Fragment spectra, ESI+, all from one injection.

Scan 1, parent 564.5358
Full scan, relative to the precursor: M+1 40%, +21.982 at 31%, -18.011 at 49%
mass=546.5256, height=4031 [C36H68NO2+ (loss of H2O)] | mass=528.5150, height=756 [C36H66NO+ (loss of 2 H2O)] | mass=516.5154, height=499 [C35H66NO+ (loss of CH4O2)] | mass=282.2797, height=1183 [C18H36NO+] | mass=280.2639, height=1061 [C18H34NO+] | mass=264.2690, height=9263 [C18H34N+] | mass=262.2534, height=10000 [C18H32N+] | mass=252.2690, height=886 [C17H34N+] | mass=250.2532, height=561 [C17H32N+] | mass=133.0860, height=305 | mass=95.0855, height=354 | mass=89.0597, height=566 | mass=82.0652, height=693 [C5H8N+] | mass=81.0699, height=255
-> Cer 36:2;O2, C36H69NO3, [M+H]+; ceramide by its class-specific fragments. Elutes at 7.8 min. Energy setting: 35.

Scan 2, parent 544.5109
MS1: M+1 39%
mass=544.5100, height=1492 [precursor] | mass=526.5010, height=374 | mass=293.7823, height=205 | mass=282.2799, height=1204 [C18H36NO+] | mass=264.2691, height=10000 [C18H34N+] | mass=262.2534, height=2052 [C18H32N+] | mass=252.2688, height=1104 [C17H34N+] | mass=225.9408, height=222 | mass=218.8450, height=208 | mass=189.2150, height=228 | mass=133.0863, height=234 | mass=118.0791, height=220 | mass=95.0855, height=274 | mass=89.0597, height=301 | mass=82.0651, height=562 [C5H8N+] | mass=81.0698, height=273
-> Ion formula C36H66NO2+; adduct and structure open. Likely class: Sphingolipids. Elutes at 7.1 min. Energy setting: 35.

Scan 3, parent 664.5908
mass=647.5585, height=332 | mass=647.4380, height=466 | mass=646.6158, height=399 | mass=629.5519, height=10000 [C41H73O4+ (loss of H2O + NH3)] | mass=608.3962, height=2979 | mass=607.3901, height=348 | mass=552.3330, height=2664 | mass=551.3297, height=660 | mass=496.2711, height=3604 | mass=495.2682, height=1680 | mass=440.2085, height=2080 | mass=439.2055, height=1121 | mass=384.1459, height=1016 | mass=383.1421, height=1196 | mass=367.3226, height=1379 | mass=365.3066, height=2808 [C23H41O3+] | mass=339.2905, height=3250 [C21H39O3+] | mass=337.2747, height=1254 [C21H37O3+] | mass=328.0819, height=874 | mass=327.0789, height=1170 | mass=280.2637, height=724 [C18H34NO+] | mass=263.2377, height=469 [C18H31O+] | mass=227.2012, height=528 [C14H27O2+] | mass=135.1171, height=385 | mass=133.0861, height=792 | mass=121.1013, height=601 [C9H13+] | mass=119.0857, height=312 | mass=109.1013, height=1003 [C8H13+] | mass=107.0856, height=342 | mass=97.1012, height=581 [C7H13+] | mass=95.0855, height=1475 [C7H11+] | mass=89.0598, height=770 | mass=87.0441, height=319 | mass=83.0855, height=1054 [C6H11+] | mass=81.0699, height=1730 [C6H9+] | mass=79.0544, height=369
-> Ion C41H78NO5+, likely [M+NH4]+ of C41H74O5; structure open. Likely class: Glycerolipids. Elutes at 9.2 min. Energy setting: 35.

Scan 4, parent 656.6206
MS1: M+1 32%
mass=656.6207, height=1793 [precursor] | mass=639.5040, height=985 | mass=638.6098, height=10000 [C40H80NO4+ (loss of H2O)] | mass=638.5494, height=491 | mass=620.5986, height=1749 [C40H78NO3+ (loss of 2 H2O)] | mass=602.5848, height=350 | mass=499.4514, height=269 | mass=415.2570, height=359 | mass=373.2310, height=239 | mass=356.3531, height=330 | mass=313.3101, height=416 [C20H41O2+] | mass=306.3162, height=264 | mass=300.2902, height=1886 [C18H38NO2+] | mass=282.2796, height=5610 [C18H36NO+] | mass=270.2796, height=462 [C17H36NO+] | mass=268.8963, height=219 | mass=265.2531, height=743 [C18H33O+] | mass=264.2690, height=2754 [C18H34N+] | mass=253.0798, height=230 | mass=221.1384, height=511 | mass=213.2220, height=237 | mass=177.1122, height=1201 | mass=158.9751, height=241 | mass=133.0860, height=2690 | mass=124.9550, height=215 | mass=117.0912, height=399 | mass=97.1011, height=488 [C7H13+] | mass=95.0854, height=242 | mass=89.0597, height=3872 | mass=87.0440, height=766 [C4H7O2+] | mass=86.0601, height=402 [C4H8NO+] | mass=85.1012, height=842 [C6H13+] | mass=83.0856, height=312
-> Lipid Cer 40:0;O4 (C40H81NO5, [M+H]+); chains and positions are not fixed. Elutes at 9.4 min. Energy setting: 35.

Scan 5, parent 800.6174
mass=800.6202, height=1991 [precursor] | mass=577.5228, height=235 | mass=184.0737, height=10000 [C5H15NO4P+] | mass=177.1123, height=272 | mass=133.0861, height=468 | mass=124.9999, height=693 [C2H6O4P+] | mass=89.0597, height=572 | mass=86.0964, height=543 [C5H12N+]
-> Ion C45H87NO8P+, likely [M+H]+ of C45H86NO8P; structure open. Likely class: Glycerophospholipids. Elutes at 8.0 min. Energy setting: 35.

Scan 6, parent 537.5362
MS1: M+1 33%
mass=537.5365, height=1849 [precursor] | mass=299.3064, height=2205 [C18H39N2O+] | mass=282.2797, height=10000 [C18H36NO+] | mass=281.2958, height=2600 [C18H37N2+] | mass=254.2485, height=241 | mass=177.1124, height=358 | mass=133.0861, height=543 | mass=89.0598, height=770 | mass=73.0284, height=244
-> Ion formula C34H69N2O2+; adduct and structure open. Likely class: Fatty Acyls. Elutes at 8.1 min. Energy setting: 35.

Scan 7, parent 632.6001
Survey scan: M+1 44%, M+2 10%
mass=632.5986, height=10000 [precursor] | mass=614.5892, height=59 [C41H76NO2+ (loss of H2O)] | mass=366.3383, height=63 [C23H44NO2+] | mass=350.3428, height=190 [C23H44NO+] | mass=336.3267, height=75 [C22H42NO+] | mass=123.1168, height=64 [C9H15+] | mass=109.1012, height=178 [C8H13+] | mass=95.0855, height=424 [C7H11+] | mass=84.0807, height=73 [C5H10N+] | mass=83.0854, height=90 [C6H11+] | mass=81.0698, height=424 [C6H9+] | mass=79.0541, height=63 [C6H7+]
-> Ion formula C41H78NO3+; adduct and structure open. Elutes at 8.1 min. Energy setting: 35.

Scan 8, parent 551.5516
mass=551.5521, height=10000 [precursor] | mass=543.7153, height=306 | mass=472.4240, height=377 | mass=443.2258, height=373 | mass=341.3536, height=4092 [C21H45N2O+] | mass=324.3273, height=1726 [C21H42NO+] | mass=313.3220, height=3948 [C19H41N2O+] | mass=296.2950, height=1702 [C19H38NO+] | mass=279.2443, height=339 [C17H31N2O+] | mass=216.1136, height=379 | mass=202.1462, height=309 | mass=177.1126, height=378 | mass=133.0863, height=556 | mass=117.0560, height=311 | mass=110.1174, height=305 | mass=89.0597, height=1133 | mass=87.0441, height=347 [C4H7O2+] | mass=86.0965, height=4700 [C5H12N+] | mass=85.1013, height=418 [C6H13+]
-> Ion C35H71N2O2+, likely [M+H]+ of C35H70N2O2; structure open. Likely class: Fatty Acyls. Elutes at 6.7 min. Energy setting: 35.
Ranked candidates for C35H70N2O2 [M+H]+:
0.18 CCCCCCCCCCCCCCCC(=O)NCCCCCNC(=O)CCCCCCCCCCCCC (in silico)
0.82 other

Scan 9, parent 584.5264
mass=567.4492, height=304 | mass=549.4888, height=10000 [C35H65O4+ (loss of H2O + NH3)] | mass=385.2080, height=210 | mass=371.2289, height=1713 | mass=339.2903, height=2864 [C21H39O3+] | mass=313.2743, height=4536 [C19H37O3+] | mass=311.2587, height=4685 [C19H35O3+] | mass=285.2429, height=3870 [C17H33O3+] | mass=265.2528, height=206 | mass=241.2164, height=481 [C15H29O2+] | mass=237.2218, height=231 | mass=177.1125, height=724 | mass=135.1171, height=455 [C10H15+] | mass=133.0861, height=2261 | mass=131.0703, height=213 | mass=123.1171, height=264 | mass=121.1013, height=581 [C9H13+] | mass=111.1169, height=224 | mass=109.1013, height=772 [C8H13+] | mass=103.0391, height=714 [C4H7O3+] | mass=97.1013, height=638 [C7H13+] | mass=95.0856, height=1404 [C7H11+] | mass=93.0700, height=340 | mass=89.0598, height=3110 | mass=87.0442, height=302 | mass=85.1012, height=931 [C6H13+] | mass=83.0856, height=906 [C6H11+] | mass=81.0699, height=947 [C6H9+]
-> Ion C35H70NO5+, likely [M+NH4]+ of C35H66O5; structure open. Likely class: Glycerolipids. Elutes at 8.4 min. Energy setting: 35.

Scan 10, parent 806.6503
mass=771.6187, height=3926 | mass=753.6390, height=2157 | mass=603.5362, height=3105 [C39H71O4+] | mass=601.5227, height=1766 | mass=577.5197, height=2920 [C37H69O4+] | mass=575.5054, height=1868 [C37H67O4+] | mass=573.4889, height=3823 | mass=571.4733, height=3901 | mass=545.4584, height=2472 | mass=543.4431, height=1976 | mass=533.4219, height=3110 | mass=533.3837, height=1478 [C30H54NaO6+] | mass=517.4263, height=3826 | mass=515.4116, height=1589 | mass=515.3741, height=2386 | mass=507.3691, height=6929 | mass=506.3937, height=1521 | mass=505.3891, height=1553 | mass=493.4267, height=10000 [C31H57O4+] | mass=489.3949, height=2725 | mass=339.2904, height=1741 [C21H39O3+] | mass=317.2478, height=1432 [C21H33O2+] | mass=277.2162, height=2070 [C18H29O2+] | mass=261.2217, height=6177 [C18H29O+] | mass=251.1279, height=1567 [C14H19O4+] | mass=243.2110, height=2903 [C18H27+] | mass=163.1486, height=1204 [C12H19+] | mass=149.1326, height=1815 [C11H17+] | mass=135.1170, height=1489 [C10H15+] | mass=121.1013, height=3608 [C9H13+] | mass=109.1012, height=2128 [C8H13+] | mass=107.0856, height=1477 [C8H11+] | mass=105.0700, height=1407 [C8H9+] | mass=95.0855, height=4243 [C7H11+] | mass=93.0700, height=2328 [C7H9+] | mass=89.0597, height=1353
-> Lipid HexCer 40:1;O2 (C46H89NO8, [M+Na]+); chains and positions are not fixed. Another ion of the same compound would help confirm this. Elutes at 9.1 min. Energy setting: 35.

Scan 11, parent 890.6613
mass=872.6484, height=2786 [C48H90NO12+ (loss of H2O)] | mass=860.0587, height=344 | mass=855.6699, height=826 | mass=809.0200, height=427 | mass=645.4734, height=533 | mass=617.4406, height=851 | mass=602.5908, height=326 | mass=601.4487, height=399 | mass=587.4697, height=369 | mass=577.4492, height=406 | mass=563.4692, height=977 [C35H63O5+] | mass=561.4531, height=1302 | mass=559.4355, height=616 | mass=548.5416, height=5762 [C36H70NO2+] | mass=547.4731, height=528 [C35H63O4+] | mass=530.5309, height=1322 [C36H68NO+] | mass=517.9810, height=325 | mass=465.4737, height=367 | mass=395.6997, height=364 | mass=295.2278, height=371 | mass=293.2116, height=1722 [C18H29O3+] | mass=282.2797, height=1036 [C18H36NO+] | mass=277.2167, height=1089 [C18H29O2+] | mass=272.0930, height=386 | mass=264.2690, height=10000 [C18H34N+] | mass=252.2688, height=834 [C17H34N+] | mass=195.9823, height=305 | mass=149.1320, height=318 | mass=135.1169, height=426 [C10H15+] | mass=133.1012, height=302 | mass=133.0862, height=334 | mass=121.1014, height=470 [C9H13+] | mass=109.1013, height=518 [C8H13+] | mass=107.0857, height=462 [C8H11+] | mass=95.0855, height=869 [C7H11+] | mass=93.0699, height=391
-> Ion C48H92NO13+, likely [M+H]+ of C48H91NO13; structure open. Likely class: Sphingolipids. Elutes at 7.4 min. Energy setting: 35.

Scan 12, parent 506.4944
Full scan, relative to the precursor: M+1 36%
mass=506.4953, height=1307 [precursor] | mass=488.4843, height=327 | mass=268.2641, height=1242 [C17H34NO+] | mass=264.2693, height=886 [C18H34N+] | mass=250.2535, height=10000 [C17H32N+] | mass=238.2535, height=722 [C16H32N+] | mass=236.2381, height=201 | mass=177.1124, height=249 | mass=133.0860, height=853 | mass=89.0598, height=1072 | mass=87.0440, height=220 | mass=85.1013, height=241 | mass=82.0652, height=444 [C5H8N+]
-> Ion formula C33H64NO2+; adduct and structure open. Likely class: Sphingolipids. Elutes at 7.3 min. Energy setting: 35.

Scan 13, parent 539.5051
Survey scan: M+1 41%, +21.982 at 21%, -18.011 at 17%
mass=503.4839, height=2659 [C34H63O2+ (loss of 2 H2O)] | mass=283.2636, height=1256 [C18H35O2+] | mass=265.2531, height=10000 [C18H33O+] | mass=257.2480, height=3716 [C16H33O2+] | mass=247.2425, height=3677 [C18H31+] | mass=239.2375, height=1356 [C16H31O+] | mass=191.1794, height=564 [C14H23+] | mass=177.1642, height=482 [C13H21+] | mass=177.1123, height=635 | mass=163.1482, height=793 [C12H19+] | mass=153.1277, height=723 [C10H17O+] | mass=151.1481, height=452 [C11H19+] | mass=149.1326, height=1713 [C11H17+] | mass=143.1069, height=510 [C8H15O2+] | mass=137.1323, height=565 [C10H17+] | mass=135.1169, height=2200 [C10H15+] | mass=133.0861, height=2218 | mass=125.0963, height=460 [C8H13O+] | mass=123.1169, height=884 [C9H15+] | mass=121.1012, height=1846 [C9H13+] | mass=111.1170, height=495 [C8H15+] | mass=111.0806, height=600 [C7H11O+] | mass=109.1013, height=1294 [C8H13+] | mass=107.0855, height=718 [C8H11+] | mass=97.1012, height=2769 [C7H13+] | mass=95.0855, height=3794 [C7H11+] | mass=93.0699, height=660 [C7H9+] | mass=89.0597, height=4414 | mass=87.0440, height=567 [C4H7O2+] | mass=85.1011, height=1857 [C6H13+] | mass=83.0855, height=2316 [C6H11+] | mass=81.0699, height=2952 [C6H9+] | mass=79.0543, height=536 [C6H7+] | mass=73.0648, height=613 [C4H9O+] | mass=73.0284, height=1165 [C3H5O2+] | mass=71.0855, height=2203 [C5H11+]
-> Ion formula C34H67O4+; adduct and structure open. Likely class: Fatty Acyls. Elutes at 9.0 min. Energy setting: 35.

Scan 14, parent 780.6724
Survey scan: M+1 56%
mass=745.6364, height=6860 [C47H85O6+ (loss of H2O + NH3)] | mass=644.5367, height=215 | mass=603.5365, height=3904 [C39H71O4+] | mass=507.3665, height=213 | mass=481.3907, height=10000 [C29H53O5+] | mass=407.3533, height=539 [C26H47O3+] | mass=339.2906, height=6021 [C21H39O3+] | mass=265.2533, height=816 [C18H33O+] | mass=247.2424, height=356 | mass=199.1331, height=414 [C11H19O3+] | mass=149.1325, height=419 [C11H17+] | mass=135.1170, height=463 [C10H15+] | mass=125.0963, height=695 [C8H13O+] | mass=123.1173, height=233 | mass=121.1012, height=617 [C9H13+] | mass=109.1012, height=576 [C8H13+] | mass=107.0856, height=399 | mass=97.1012, height=994 [C7H13+] | mass=95.0855, height=881 [C7H11+] | mass=93.0699, height=273
-> Ion C47H90NO7+, likely [M+NH4]+ of C47H86O7; structure open. Likely class: Glycerolipids. Elutes at 9.2 min. Energy setting: 35.

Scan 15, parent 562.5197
mass=544.5104, height=1864 [C36H66NO2+ (loss of H2O)] | mass=526.4999, height=576 [C36H64NO+ (loss of 2 H2O)] | mass=282.2799, height=829 [C18H36NO+] | mass=280.2647, height=307 | mass=264.2691, height=10000 [C18H34N+] | mass=262.2534, height=2489 [C18H32N+] | mass=252.2692, height=606 [C17H34N+] | mass=250.2525, height=278 | mass=177.1123, height=222 | mass=133.0860, height=316 | mass=89.0597, height=421 | mass=82.0652, height=276
-> Ion C36H68NO3+, likely [M+H]+ of C36H67NO3; structure open. Elutes at 7.1 min. Energy setting: 35.

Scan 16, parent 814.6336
mass=814.6357, height=2125 [precursor] | mass=184.0737, height=10000 [C5H15NO4P+] | mass=133.0860, height=418 | mass=125.0000, height=612 [C2H6O4P+] | mass=89.0597, height=335
-> Ion C46H89NO8P+, likely [M+H]+ of C46H88NO8P; structure open. Likely class: Glycerophospholipids. Elutes at 8.6 min. Energy setting: 35.

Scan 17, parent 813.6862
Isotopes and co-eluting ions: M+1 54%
mass=813.6893, height=244 [precursor] | mass=184.0738, height=10000 [C5H15NO4P+] | mass=125.0000, height=577 [C2H6O4P+]
-> Lipid SM 42:2;O2 (C47H93N2O6P, [M+H]+); chains and positions are not fixed. Elutes at 8.9 min. Energy setting: 35.

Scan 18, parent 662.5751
mass=645.5415, height=549 | mass=627.5364, height=4466 [C41H71O4+ (loss of H2O + NH3)] | mass=473.9048, height=371 | mass=361.2744, height=1018 [C23H37O3+] | mass=355.9216, height=418 | mass=341.3060, height=10000 [C21H41O3+] | mass=287.2373, height=2170 [C20H31O+] | mass=269.2267, height=1895 [C20H29+] | mass=213.1641, height=316 [C16H21+] | mass=203.1799, height=1062 [C15H23+] | mass=189.1634, height=400 [C14H21+] | mass=185.1328, height=353 [C14H17+] | mass=171.1169, height=371 [C13H15+] | mass=161.1324, height=354 [C12H17+] | mass=147.1170, height=437 [C11H15+] | mass=133.1013, height=362 | mass=133.0863, height=505 | mass=131.0856, height=501 [C10H11+] | mass=119.0857, height=873 [C9H11+] | mass=109.1013, height=764 [C8H13+] | mass=107.0857, height=476 | mass=105.0697, height=354 [C8H9+] | mass=103.8700, height=342 | mass=97.1012, height=313 [C7H13+] | mass=95.0855, height=1113 [C7H11+] | mass=93.0697, height=405 [C7H9+] | mass=91.0543, height=500 [C7H7+] | mass=89.0599, height=410 | mass=85.1012, height=683 [C6H13+] | mass=83.0856, height=372 | mass=81.0699, height=867 [C6H9+] | mass=79.0543, height=419 [C6H7+]
-> [M+NH4]+ of C41H72O5. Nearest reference: DG 18:0_20:4; the fit is partial. Class: diacylglycerol. Elutes at 9.1 min. Energy setting: 35.

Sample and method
Instrument: Obitrap ID-X Tribrid
Sample: run type: pooled QC; method: reversed-phase C18, positive ESI, lipidomics; material: Bone
Title: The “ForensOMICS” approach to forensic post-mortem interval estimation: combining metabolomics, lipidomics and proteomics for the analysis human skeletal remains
